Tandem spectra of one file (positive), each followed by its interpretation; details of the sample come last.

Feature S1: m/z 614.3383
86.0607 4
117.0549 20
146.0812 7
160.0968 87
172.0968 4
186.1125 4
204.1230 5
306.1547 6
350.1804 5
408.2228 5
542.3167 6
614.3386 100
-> Ion formula probably C27H52NO14+. Estimated probability 0.64. It comes off at 5.8 min.
Annotated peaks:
m/z 86.0607 C4H8NO+
m/z 117.0549 C5H9O3+
m/z 146.0812 C6H12NO3+
m/z 160.0968 C7H14NO3+
m/z 172.0968 C8H14NO3+
m/z 186.1125 C9H16NO3+
m/z 204.1230 C9H18NO4+
m/z 306.1547 C13H24NO7+
m/z 350.1804 C15H28NO8+
m/z 408.2228 C18H34NO9+
m/z 542.3167 C24H48NO12+ (loss of C3H4O2)
m/z 614.3386 C27H52NO14+ (precursor)

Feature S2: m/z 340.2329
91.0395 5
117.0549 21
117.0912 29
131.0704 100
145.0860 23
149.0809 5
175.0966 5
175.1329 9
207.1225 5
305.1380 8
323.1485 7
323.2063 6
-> C15H34NO7+; most likely C15H30O7 as [M+NH4]+. No structure assigned. Estimated probability 0.96. It comes off at 5.9 min.
Annotated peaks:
m/z 91.0395 C3H7O3+
m/z 117.0549 C5H9O3+
m/z 117.0912 C6H13O2+
m/z 131.0704 C6H11O3+
m/z 145.0860 C7H13O3+
m/z 149.0809 C6H13O4+
m/z 175.0966 C8H15O4+
m/z 175.1329 C9H19O3+
m/z 207.1225 C9H19O5+
m/z 323.2063 C15H31O7+ (loss of NH3)

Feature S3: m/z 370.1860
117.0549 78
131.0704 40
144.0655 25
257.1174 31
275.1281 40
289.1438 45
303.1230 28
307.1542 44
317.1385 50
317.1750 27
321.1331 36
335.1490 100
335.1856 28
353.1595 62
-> Composition C18H28NO7+; not identified further. Estimated probability 1.00. It comes off at 5.9 min.
Annotated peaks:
m/z 117.0549 C5H9O3+
m/z 131.0704 C6H11O3+
m/z 257.1174 C16H17O3+
m/z 275.1281 C16H19O4+ (loss of C2H9NO3)
m/z 289.1438 C17H21O4+ (loss of CH7NO3)
m/z 303.1230 C17H19O5+ (loss of CH9NO2)
m/z 307.1542 C17H23O5+ (loss of CH5NO2)
m/z 317.1385 C18H21O5+ (loss of 2 H2O + NH3)
m/z 321.1331 C17H21O6+ (loss of CH7NO)
m/z 335.1490 C18H23O6+ (loss of H2O + NH3)
m/z 353.1595 C18H25O7+ (loss of NH3)

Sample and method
Source given for the study: environmental samples
MS platform: Q Exactive
Preparation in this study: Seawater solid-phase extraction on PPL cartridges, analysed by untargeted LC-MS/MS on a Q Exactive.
Extract: PPL solid-phase extraction
Material: coastal sea water DOM
Dataset: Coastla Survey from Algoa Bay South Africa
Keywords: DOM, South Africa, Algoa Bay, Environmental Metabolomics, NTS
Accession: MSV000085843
